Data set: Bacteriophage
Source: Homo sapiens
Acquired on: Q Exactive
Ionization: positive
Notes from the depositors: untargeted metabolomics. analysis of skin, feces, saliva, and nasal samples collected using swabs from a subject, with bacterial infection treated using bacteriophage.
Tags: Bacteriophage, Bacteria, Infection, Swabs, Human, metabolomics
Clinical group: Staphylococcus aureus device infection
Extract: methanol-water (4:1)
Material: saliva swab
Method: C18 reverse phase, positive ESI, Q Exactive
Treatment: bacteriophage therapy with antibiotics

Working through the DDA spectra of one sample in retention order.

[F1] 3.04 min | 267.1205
85.0649 = 11% [C5H9O+]
97.0651 = 11% [C6H9O+]
105.0335 = 18% [C7H5O+]
111.0805 = 8% [C7H11O+]
127.1118 = 8% [C8H15O+]
163.1118 = 10% [C11H15O+]
181.1223 = 43% [C11H17O2+ (loss of CH3NaO3)]
249.1471 = 7%
249.1850 = 11%
267.1208 = 100% [precursor]
Interpretation: The ion is C12H20NaO5+. Another ion of the same compound would help confirm this.

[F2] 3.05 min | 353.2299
105.0333 = 1% [C7H5O+]
237.1099 = 6% [C11H18NaO4+]
251.1263 = 1% [C12H20NaO4+]
295.1514 = 1% [C14H24NaO5+ (loss of C4H10)]
335.1822 = 1%
335.2191 = 11% [C18H32NaO4+ (loss of H2O)]
353.2304 = 100% [precursor]
Interpretation: Likely formula C18H34O5 ([M+Na]+, ion C18H34NaO5+).

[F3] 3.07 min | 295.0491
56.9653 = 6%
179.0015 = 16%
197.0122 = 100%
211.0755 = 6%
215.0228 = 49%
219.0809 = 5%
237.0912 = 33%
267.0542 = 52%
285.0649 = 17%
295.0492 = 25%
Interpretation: No confident match or formula.

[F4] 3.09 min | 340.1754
154.0500 = 5% [C7H8NO3+]
169.0735 = 59% [C8H11NO3+•]
180.0657 = 100% [C9H10NO3+]
196.0969 = 4%
226.0713 = 55% [C10H12NO5+]
294.1700 = 3%
340.1763 = 2% [precursor]
Interpretation: Likely formula C17H25NO6 ([M+H]+, ion C17H26NO6+).

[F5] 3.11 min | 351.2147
123.0417 = 1% [C5H8NaO2+]
167.0681 = 1% [C7H12NaO3+]
207.1355 = 1% [C11H20NaO2+]
209.0788 = 1% [C9H14NaO4+]
235.0947 = 7% [C11H16NaO4+]
293.1374 = 2%
293.1719 = 11% [C15H26NaO4+ (loss of C3H6O)]
333.1672 = 2%
333.2039 = 7% [C18H30NaO4+ (loss of H2O)]
351.2152 = 100% [precursor]
Interpretation: Likely formula C18H32O5 ([M+Na]+, ion C18H32NaO5+).

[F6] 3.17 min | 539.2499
70.0656 = 94% [C4H8N+]
84.0447 = 2%
120.0810 = 14% [C8H10N+]
166.0864 = 2%
186.0917 = 2%
231.1129 = 7% [C13H15N2O2+]
249.1247 = 11%
263.1394 = 100% [C14H19N2O3+]
477.2452 = 4%
539.2480 = 11% [precursor]
Interpretation: Likely formula C28H34N4O7 ([M+H]+, ion C28H35N4O7+). Likely class: Polypeptides.
Chance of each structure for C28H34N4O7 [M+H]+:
  0.21 NC(CCC(=O)O)C(=O)NC(Cc1ccccc1)C(=O)N1CCCC1C(=O)NC(Cc1ccccc1)C(=O)O (in silico)
  0.79 other

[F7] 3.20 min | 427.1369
59.0497 = 3% [C3H7O+]
70.0654 = 2%
79.0456 = 3%
91.9798 = 3%
121.9949 = 3%
123.0433 = 4% [C7H7O2+]
230.0555 = 23% [C11H11NaO4+•]
231.0638 = 3% [C11H12NaO4+]
232.0709 = 59% [C11H13NaO4+•]
427.1373 = 100% [precursor]
Interpretation: Likely formula C21H24O8 ([M+Na]+, ion C21H24NaO8+).
Chance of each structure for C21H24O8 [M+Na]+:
  0.06 armaosigenin, COc1cc(C(O)C(CO)Oc2c(OC)cc(C=CC=O)cc2OC)ccc1O
  0.04 COC(=O)C=Cc1ccc(OC(CO)C(O)c2ccc(O)c(OC)c2)c(OC)c1
  0.90 other

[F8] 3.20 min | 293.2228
99.0443 = 5% [C5H7O2+]
108.0809 = 100% [C7H10N+]
120.0809 = 13% [C8H10N+]
123.0805 = 7% [C8H11O+]
125.0963 = 6% [C8H13O+]
151.1120 = 5% [C10H15O+]
232.1699 = 24% [C15H22NO+ (loss of C2H7NO)]
250.1805 = 88% [C15H24NO2+ (loss of C2H5N)]
276.1962 = 84% [C17H26NO2+ (loss of NH3)]
293.2218 = 29% [precursor]
Interpretation: Level 4: C17H28N2O2 | [M+H]+.

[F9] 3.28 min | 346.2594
60.0449 = 81%
95.0857 = 9% [C7H11+]
130.1228 = 100%
142.1229 = 10%
160.1333 = 9% [C8H18NO2+]
184.1335 = 19% [C10H18NO2+]
202.1440 = 11% [C10H20NO3+]
211.1330 = 10%
328.2493 = 25% [C18H34NO4+ (loss of H2O)]
346.2591 = 20% [precursor]
Interpretation: Tentative composition C18H36NO5+. Another ion of the same compound would help confirm this.

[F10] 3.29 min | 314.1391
93.0700 = 2% [C7H9+]
121.0649 = 33% [C8H9O+ from *CCc1ccc(O)cc1]
145.0286 = 27% [C9H5O2+]
177.0548 = 100% [C10H9O3+ feruloyl acylium]
314.1393 = 21% [precursor]
Interpretation: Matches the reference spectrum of feruloyltyramine. Formula C18H19NO4, ion [M+H]+, structure COc1cc(C=CC(=O)NCCc2ccc(O)cc2)ccc1O. Class: Phenols.

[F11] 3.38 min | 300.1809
84.0810 = 11% [C5H10N+]
95.0856 = 11% [C7H11+]
119.0858 = 23% [C9H11+]
126.0913 = 12% [C7H12NO+]
128.0709 = 33% [C6H10NO2+]
137.0962 = 84% [C9H13O+]
140.0708 = 21% [C7H10NO2+]
172.1333 = 12% [C9H18NO2+]
264.1593 = 20% [C15H22NO3+ (loss of 2 H2O)]
300.1810 = 100% [precursor]
Interpretation: The ion is C15H26NO5+.

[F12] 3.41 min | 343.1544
59.0497 = 14% [C3H7O+]
109.0649 = 12% [C7H9O+]
125.0603 = 9% [C7H9O2+]
133.0285 = 23% [C8H5O2+]
137.0600 = 23% [C8H9O2+]
159.0809 = 9% [C11H11O+]
165.0547 = 15% [C9H9O3+]
166.0626 = 23% [C9H10O3+•]
181.0498 = 100% [C9H9O4+]
325.1436 = 18% [C20H21O4+ (loss of H2O)]
Interpretation: The ion is C20H23O5+.

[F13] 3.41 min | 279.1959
71.0496 = 18% [C4H7O+]
99.0806 = 17% [C6H11O+]
105.0701 = 18% [C8H9+]
107.0857 = 22% [C8H11+]
109.0649 = 100% [C7H9O+]
111.0804 = 26% [C7H11O+]
127.1118 = 41% [C8H15O+]
155.1068 = 16% [C9H15O2+]
175.1119 = 29% [C12H15O+]
193.1589 = 15% [C13H21O+ (loss of C4H6O2)]
Interpretation: The ion is C17H27O3+.

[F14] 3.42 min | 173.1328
70.0654 = 4%
105.0700 = 4% [C8H9+ (loss of C5H8)]
117.0701 = 7% [C9H9+ (loss of C4H8)]
119.0856 = 6% [C9H11+ (loss of C4H6)]
131.0857 = 54% [C10H11+ (loss of C3H6)]
145.0649 = 5%
145.1013 = 25% [C11H13+ (loss of C2H4)]
150.0141 = 6%
158.1093 = 17% [C12H14+•]
173.1327 = 100% [precursor]
Interpretation: The ion is C13H17+. Possibly formed in the source.

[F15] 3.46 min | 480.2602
85.0286 = 8% [C4H5O2+]
89.0599 = 5%
107.0493 = 100% [C7H7O+]
133.0651 = 6% [C9H9O+]
133.0862 = 3%
147.0807 = 7% [C10H11O+]
189.1275 = 21% [C13H17O+]
247.0866 = 3%
283.1698 = 42% [C19H23O2+]
480.2659 = 8%
Interpretation: Level 2: 2-[1,7-bis(4-hydroxyphenyl)heptan-3-yloxy]-6-(hydroxymethyl)oxane-3,4,5-triol | C25H34O8 | [M+NH4]+ | OCC1OC(OC(CCCCc2ccc(O)cc2)CCc2ccc(O)cc2)C(O)C(O)C1O Stereochemistry is not determined. Compound class: Diarylheptanoids.

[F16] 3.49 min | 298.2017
99.0806 = 9% [C6H11O+]
109.0650 = 23% [C7H9O+]
109.1013 = 6% [C8H13+]
126.0915 = 7% [C7H12NO+]
127.0756 = 8% [C7H11O2+]
154.1230 = 17% [C9H16NO+]
172.1335 = 24% [C9H18NO2+]
222.1494 = 9% [C13H20NO2+ (loss of C3H8O2)]
280.1915 = 11% [C16H26NO3+ (loss of H2O)]
298.2018 = 100% [precursor]
Interpretation: The ion is C16H28NO4+.

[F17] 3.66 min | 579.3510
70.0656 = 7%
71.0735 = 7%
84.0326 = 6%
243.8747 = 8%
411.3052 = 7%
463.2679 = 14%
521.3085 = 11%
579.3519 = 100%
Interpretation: Unknown.

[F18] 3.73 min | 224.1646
71.0495 = 6% [C4H7O+]
97.1014 = 9% [C7H13+]
107.0856 = 16% [C8H11+]
125.0962 = 40% [C8H13O+ (loss of C5H9NO)]
134.0965 = 100% [C9H12N+ (loss of C4H10O2)]
143.1067 = 63% [C8H15O2+ (loss of C5H7N)]
146.0963 = 9% [C10H12N+ (loss of C3H10O2)]
188.1433 = 18% [C13H18N+ (loss of 2 H2O)]
206.1540 = 35% [C13H20NO+ (loss of H2O)]
224.1648 = 8% [precursor]
Interpretation: The ion is C13H22NO2+.

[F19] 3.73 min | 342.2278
95.0857 = 7% [C7H11+]
109.1015 = 11% [C8H13+]
137.0960 = 8% [C9H13O+]
152.1073 = 9% [C9H14NO+]
154.1225 = 8% [C9H16NO+]
170.1180 = 8% [C9H16NO2+]
172.1337 = 6% [C9H18NO2+]
306.2076 = 10% [C18H28NO3+ (loss of 2 H2O)]
324.2172 = 14% [C18H30NO4+ (loss of H2O)]
342.2285 = 100% [precursor]
Interpretation: The ion is C18H32NO5+.

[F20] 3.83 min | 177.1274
81.0701 = 13% [C6H9+ (loss of C6H8O)]
91.0543 = 9% [C7H7+ (loss of C5H10O)]
93.0700 = 19% [C7H9+ (loss of C5H8O)]
107.0855 = 9% [C8H11+ (loss of C4H6O)]
117.0699 = 11% [C9H9+ (loss of C3H8O)]
131.0856 = 10% [C10H11+ (loss of C2H6O)]
133.1013 = 21% [C10H13+ (loss of C2H4O)]
149.1327 = 12% [C11H17+ (loss of CO)]
159.1170 = 33% [C12H15+ (loss of H2O)]
177.1275 = 100% [precursor]
Interpretation: The ion is C12H17O+.

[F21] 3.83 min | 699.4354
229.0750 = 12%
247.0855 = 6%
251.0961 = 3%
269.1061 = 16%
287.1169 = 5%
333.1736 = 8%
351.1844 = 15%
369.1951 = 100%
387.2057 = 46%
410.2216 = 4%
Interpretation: Not annotated.

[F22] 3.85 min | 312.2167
81.0701 = 11% [C6H9+]
95.0856 = 12% [C7H11+]
96.0808 = 14% [C6H10N+]
98.0966 = 47% [C6H12N+]
122.0965 = 21% [C8H12N+]
123.0805 = 20% [C8H11O+]
140.1071 = 100% [C8H14NO+]
141.0910 = 12% [C8H13O2+]
294.2082 = 8%
312.2175 = 73% [precursor]
Interpretation: The ion is C17H30NO4+.

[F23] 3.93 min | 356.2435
81.0702 = 4% [C6H9+]
109.1013 = 6% [C8H13+]
137.0965 = 6% [C9H13O+]
154.1231 = 7% [C9H16NO+]
166.1227 = 5% [C10H16NO+]
172.1335 = 6% [C9H18NO2+]
184.1332 = 5% [C10H18NO2+]
320.2224 = 15% [C19H30NO3+ (loss of 2 H2O)]
338.2327 = 24% [C19H32NO4+ (loss of H2O)]
356.2437 = 100% [precursor]
Interpretation: The ion is C19H34NO5+.

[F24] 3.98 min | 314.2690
60.0449 = 100% [C2H6NO+]
72.0447 = 19% [C3H6NO+]
95.0857 = 13% [C7H11+]
128.1434 = 37% [C8H18N+]
142.1592 = 79% [C9H20N+]
154.1231 = 17% [C9H16NO+]
172.1334 = 32% [C9H18NO2+]
278.2474 = 15% [C18H32NO+ (loss of 2 H2O)]
296.2587 = 33% [C18H34NO2+ (loss of H2O)]
314.2692 = 87% [precursor]
Interpretation: The ion is C18H36NO3+.

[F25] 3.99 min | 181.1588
69.0702 = 31% [C5H9+]
81.0702 = 43% [C6H9+]
83.0858 = 62% [C6H11+ (loss of C6H10O)]
93.0700 = 32% [C7H9+ (loss of C5H12O)]
95.0856 = 34% [C7H11+ (loss of C5H10O)]
97.1013 = 32% [C7H13+ (loss of C5H8O)]
107.0857 = 48% [C8H11+ (loss of C4H10O)]
121.1013 = 44% [C9H13+ (loss of C3H8O)]
163.1483 = 85% [C12H19+ (loss of H2O)]
181.1588 = 100% [precursor]
Interpretation: The ion is C12H21O+.

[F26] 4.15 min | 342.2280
109.1013 = 13% [C8H13+]
137.0962 = 28% [C9H13O+]
152.1071 = 22% [C9H14NO+]
154.1228 = 25% [C9H16NO+]
170.1176 = 63% [C9H16NO2+]
172.1333 = 31% [C9H18NO2+]
280.2273 = 17% [C17H30NO2+ (loss of CH2O3)]
298.2380 = 56% [C17H32NO3+ (loss of CO2)]
306.2068 = 19% [C18H28NO3+ (loss of 2 H2O)]
342.2279 = 100% [precursor]
Interpretation: The ion is C18H32NO5+.

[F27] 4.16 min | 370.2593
109.1013 = 6% [C8H13+]
137.0964 = 3% [C9H13O+]
154.1227 = 6% [C9H16NO+]
172.1335 = 5% [C9H18NO2+]
180.1386 = 4% [C11H18NO+]
198.1491 = 5% [C11H20NO2+]
208.1336 = 5% [C12H18NO2+]
334.2380 = 18% [C20H32NO3+ (loss of 2 H2O)]
352.2485 = 20% [C20H34NO4+ (loss of H2O)]
370.2593 = 100% [precursor]
Interpretation: The ion is C20H36NO5+.

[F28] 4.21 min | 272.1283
70.0656 = 2%
98.0601 = 6% [C5H8NO+]
115.0542 = 5% [C9H7+]
135.0441 = 30% [C8H7O2+]
143.0492 = 6% [C10H7O+]
171.0443 = 5% [C11H7O2+]
173.0597 = 5% [C11H9O2+ (loss of C5H9NO)]
201.0547 = 100% [C12H9O3+ (loss of C4H9N)]
272.1284 = 77% [precursor]
Interpretation: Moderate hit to Piperyline, O=C(C=CC=Cc1ccc2c(c1)OCO2)N1CCCC1; C16H17NO3 as [M+H]+. The formula is firmer than the structure.

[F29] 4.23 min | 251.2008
57.0704 = 46% [C4H9+]
67.0546 = 51% [C5H7+]
81.0701 = 63% [C6H9+]
85.0650 = 53% [C5H9O+]
93.0700 = 27% [C7H9+]
95.0856 = 66% [C7H11+]
109.1013 = 49% [C8H13+]
121.1012 = 28% [C9H13+]
133.1012 = 29% [C10H13+]
251.2009 = 100% [precursor]
Interpretation: The ion is C16H27O2+.

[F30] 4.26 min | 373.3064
83.0858 = 6% [C6H11+]
84.0810 = 98% [C5H10N+]
129.1024 = 100% [C6H13N2O+]
130.0864 = 45% [C6H12NO2+]
147.1131 = 27% [C6H15N2O2+]
155.0821 = 8% [C7H11N2O2+]
337.2869 = 9%
355.2620 = 5%
355.3005 = 13%
373.3070 = 68% [precursor]
Interpretation: Likely formula C20H40N2O4 ([M+H]+, ion C20H41N2O4+). Likely class: Carboxylic acids and derivatives.
Chance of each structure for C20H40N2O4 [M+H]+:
  0.12 3-hydroxytetradecanoyl lysine, CCCCCCCCCCCC(O)CC(=O)NC(CCCCN)C(=O)O (in silico)
  0.88 other

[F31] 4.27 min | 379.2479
97.0648 = 7% [C6H9O+]
99.0440 = 8% [C5H7O2+]
121.1013 = 7% [C9H13+]
123.0806 = 7% [C8H11O+]
125.0600 = 18% [C7H9O2+]
127.1118 = 8% [C8H15O+]
183.1382 = 29% [C11H19O2+]
191.1062 = 9% [C12H15O2+]
209.1175 = 100% [C12H17O3+]
379.2468 = 22% [precursor]
Interpretation: The ion is C22H35O5+.

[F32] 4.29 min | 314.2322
71.0859 = 12% [C5H11+]
99.0806 = 8% [C6H11O+]
109.1011 = 8% [C8H13+]
113.0960 = 6% [C7H13O+]
114.1278 = 6% [C7H16N+]
142.1228 = 62% [C8H16NO+]
278.2116 = 13% [C17H28NO2+ (loss of 2 H2O)]
284.2224 = 13% [C16H30NO3+ (loss of CH2O)]
296.2227 = 13% [C17H30NO3+ (loss of H2O)]
314.2331 = 100% [precursor]
Interpretation: The ion is C17H32NO4+.

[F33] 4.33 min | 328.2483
56.0500 = 19% [C3H6N+]
93.0699 = 10% [C7H9+]
95.0857 = 12% [C7H11+]
99.0443 = 30% [C5H7O2+]
151.0757 = 16% [C9H11O2+]
210.1487 = 23% [C12H20NO2+]
228.1595 = 100% [C12H22NO3+]
282.2428 = 10% [C17H32NO2+ (loss of CH2O2)]
310.2373 = 27% [C18H32NO3+ (loss of H2O)]
328.2500 = 63% [precursor]
Interpretation: The ion is C18H34NO4+.
Chance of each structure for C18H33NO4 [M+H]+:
  0.20 10-nitrooleic acid, CCCCCCCCC(=CCCCCCCCC(=O)O)[N+](=O)[O-]
  0.80 other

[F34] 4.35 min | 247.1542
57.0704 = 29% [C4H9+]
71.0132 = 17% [C3H3O2+]
89.0234 = 100% [C3H5O3+]
93.0698 = 11% [C7H9+]
95.0856 = 12% [C7H11+]
107.0858 = 12% [C8H11+]
119.0857 = 12% [C9H11+]
145.1012 = 11% [C11H13+]
146.9966 = 17%
187.1120 = 15%
Interpretation: Likely formula C12H22O5 ([M+H]+, ion C12H23O5+).
Chance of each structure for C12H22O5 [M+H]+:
  0.23 dibutyl (s)-malate, CCCCOC(=O)CC(O)C(=O)OCCCC
  0.77 other

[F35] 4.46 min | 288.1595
84.0810 = 2% [C5H10N+ tetrahydropyridinium (piperidine type)]
86.0966 = 15% [C5H12N+ from *N1CCCCC1]
112.0757 = 4% [C6H10NO+ from *C(=O)N1CCCCC1]
116.0707 = 4%
135.0441 = 49% [C8H7O2+ methylenedioxybenzyl or methoxybenzoyl]
138.0914 = 8% [C8H12NO+ from *C=CC(=O)N1CCCCC1]
153.1149 = 2%
161.0599 = 3% [C10H9O2+]
203.0702 = 2% [C12H11O3+ from *C(=O)C=CCCc1ccc2c(c1)OCO2]
288.1597 = 100% [precursor]
Interpretation: C17H21NO3, seen as [M+H]+. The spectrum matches Piperanine, c1(CCC=CC(=O)N2CCCCC2)ccc2c(c1)OCO2 (MSI level 2).

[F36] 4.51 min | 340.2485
60.0449 = 11% [C2H6NO+]
81.0701 = 10% [C6H9+]
95.0855 = 8% [C7H11+]
100.1121 = 16% [C6H14N+]
109.1012 = 8% [C8H13+]
126.1276 = 11% [C8H16N+]
168.1385 = 17% [C10H18NO+]
280.2269 = 9% [C17H30NO2+ (loss of C2H4O2)]
322.2386 = 7% [C19H32NO3+ (loss of H2O)]
340.2493 = 100% [precursor]
Interpretation: The ion is C19H34NO4+.

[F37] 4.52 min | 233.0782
67.0547 = 10% [C5H7+]
81.0700 = 11% [C6H9+]
93.0699 = 7% [C7H9+]
95.0854 = 11% [C7H11+]
107.0856 = 7% [C8H11+]
109.1011 = 5% [C8H13+]
121.1012 = 22% [C9H13+]
135.1169 = 14%
215.1796 = 6%
233.0786 = 100% [precursor]
Interpretation: Likely formula C11H14O4 ([M+Na]+, ion C11H14NaO4+).

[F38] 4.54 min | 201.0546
57.0704 = 5%
115.0543 = 24% [C9H7+ (loss of C3H2O3)]
131.0854 = 3%
143.0491 = 19% [C10H7O+ (loss of C2H2O2)]
145.1013 = 4%
159.0446 = 6% [C10H7O2+ (loss of C2H2O)]
159.1173 = 7%
171.0442 = 17% [C11H7O2+ (loss of CH2O)]
173.0595 = 6% [C11H9O2+ (loss of CO)]
201.0548 = 100% [precursor]
Interpretation: The ion is C12H9O3+.
